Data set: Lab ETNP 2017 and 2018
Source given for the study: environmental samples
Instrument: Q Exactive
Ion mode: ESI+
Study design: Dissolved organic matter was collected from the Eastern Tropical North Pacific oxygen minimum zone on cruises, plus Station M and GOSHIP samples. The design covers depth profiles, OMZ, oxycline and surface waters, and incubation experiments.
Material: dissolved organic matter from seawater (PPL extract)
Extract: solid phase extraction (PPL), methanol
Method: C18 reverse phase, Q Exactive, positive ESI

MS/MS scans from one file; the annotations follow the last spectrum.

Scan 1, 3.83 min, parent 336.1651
strong (>30%): 106.0498 [C3H8NO3+] 204.1230 [C9H18NO4+ (loss of C5H8O4)]
medium (5-30%): 88.0394 [C3H6NO2+] 99.0803 [C6H11O+] 186.1126 [C9H16NO3+ (loss of C5H10O5)]
Scan 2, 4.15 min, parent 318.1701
strong (>30%): 258.1489 [C16H20NO2+ (loss of C2H4O2)] 300.1597 [C18H22NO3+ (loss of H2O)] 318.1701 [C18H24NO4+ (precursor)]
medium (5-30%): 196.1116 [C14H14N+ (loss of C4H10O4)] 198.0912 [C13H12NO+ (loss of C5H12O3)] 198.1273 [C14H16N+ (loss of C4H8O4)] 212.1072 [C14H14NO+ (loss of C4H10O3)] 214.1221 [C14H16NO+ (loss of C4H8O3)] 240.1382 [C16H18NO+ (loss of C2H6O3)] 254.1537 [C17H20NO+ (loss of CH2O2 + H2O)] 272.1642 [C17H22NO2+ (loss of CH2O2)] 274.1802 [C17H24NO2+ (loss of CO2)] 282.1483 [C18H20NO2+ (loss of 2 H2O)] 300.1941
Scan 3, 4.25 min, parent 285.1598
strong (>30%): 285.1595 [C17H21N2O2+ (precursor)]
medium (5-30%): 225.1386 [C15H17N2+ (loss of C2H4O2)]
weak (<5%): 93.0699 [C7H9+ (loss of C10H12N2O2)] 109.0645 [C7H9O+ (loss of C10H12N2O)] 133.1007 [C10H13+ (loss of C7H8N2O2)] 149.9845 212.0922 234.1050 239.1199 239.1541 [C16H19N2+ (loss of CH2O2)] 241.1333 [C15H17N2O+ (loss of C2H4O)] 267.0722 267.1481 270.1013
Scan 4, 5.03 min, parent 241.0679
strong (>30%): 159.0651 [C7H11O4+ (loss of C2H3NaO2)] 181.0470 [C7H10NaO4+ (loss of C2H4O2)] 241.0681 [C9H14NaO6+ (precursor)]
Scan 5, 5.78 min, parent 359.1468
strong (>30%): 359.1463 [C18H24NaO6+ (precursor)]
medium (5-30%): 341.1365 [C18H22NaO5+ (loss of H2O)]
weak (<5%): 211.1120 [C15H15O+ (loss of C3H9NaO5)] 253.1216 [C17H17O2+ (loss of CH7NaO4)] 295.1327 295.1679 297.1461 [C17H22NaO3+ (loss of CH2O3)] 313.1488 313.1790 315.1562 [C17H24NaO4+ (loss of CO2)] 318.1351 323.1271 324.1526 341.1750
Scan 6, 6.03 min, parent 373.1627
strong (>30%): 373.1632 [C21H25O6+ (precursor)]
medium (5-30%): 327.1604 355.1539 [C21H23O5+ (loss of H2O)]
weak (<5%): 107.0855 [C8H11+] 267.1382 [C18H19O2+ (loss of C3H6O4)] 281.1541 [C19H21O2+ (loss of C2H4O4)] 309.1486 [C20H21O3+ (loss of CH2O2 + H2O)] 309.1853 311.1635 [C20H23O3+ (loss of CH2O3)] 329.1730 337.1425 [C21H21O4+ (loss of 2 H2O)] 337.1794 338.1694 355.1917
Scan 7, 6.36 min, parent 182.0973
strong (>30%): 123.0240 [C7H4FO+ (loss of C3H9N)] 182.0975 [C10H13FNO+ (precursor)]
medium (5-30%): 140.0505 [C7H7FNO+ (loss of C3H6)]
Scan 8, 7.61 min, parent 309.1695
strong (>30%): 217.1582 [C15H21O+ (loss of C2H4O4)] 245.1538 [C16H21O2+ (loss of CH2O2 + H2O)] 263.1643 [C16H23O3+ (loss of CH2O2)] 291.1589 [C17H23O4+ (loss of H2O)] 309.1690 [C17H25O5+ (precursor)]
medium (5-30%): 119.0856 [C9H11+ (loss of C8H14O5)] 133.1013 [C10H13+ (loss of C7H12O5)] 147.1168 [C11H15+ (loss of C6H10O5)] 159.1168 [C12H15+ (loss of C5H10O5)] 199.1483 [C15H19+ (loss of C2H6O5)] 201.1641 227.1436 [C16H19O+ (loss of CH6O4)] 231.1386 273.1484 [C17H21O3+ (loss of 2 H2O)]

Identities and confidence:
1 (336.1651): The ion is C14H26NO8+.
2 (318.1701): The ion is C18H24NO4+.
3 (285.1598): C17H21N2O2+; most likely C17H20N2O2 as [M+H]+. No structure assigned.
Structure candidates for C17H20N2O2 [M+H]+, most likely first: CC(=O)C1C(c2ccccc2)c2c(n[nH]c2C)CC1(C)O (0.45) | not listed (0.55)
4 (241.0679): triacetin, CC(=O)OCC(COC(C)=O)OC(C)=O; C9H14O6, [M+Na]+. No standard was run.
Structure candidates for C9H14O6 [M+Na]+, most likely first: triacetin, CC(=O)OCC(COC(C)=O)OC(C)=O (0.91) | not listed (0.09)
5 (359.1468): C18H24NaO6+; most likely C18H24O6 as [M+Na]+. No structure assigned. Another ion of the same compound would help confirm this.
6 (373.1627): The ion is C21H25O6+. Possibly formed in the source.
7 (182.0973): C10H13FNO+; most likely C10H12FNO as [M+H]+. No structure assigned. Likely class: Benzene and substituted derivatives.
Structure candidates for C10H12FNO [M+H]+, most likely first: 2-fluoro-N-propylbenzamide, CCCNC(=O)c1ccccc1F (0.30) | 4-fluoro-N-propylbenzamide, CCCNC(=O)c1ccc(F)cc1 (0.10) | not listed (0.60)
8 (309.1695): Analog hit: a known compound | CC1C(=O)OC2C1CCC1(C)C(=O)C(=O)C(O)C(C)C21 | [M+H]+ | delta +28.0313 | +C2H4. Likely C17H24O5, observed as [M+H]+. Treat the relationship as a lead only.
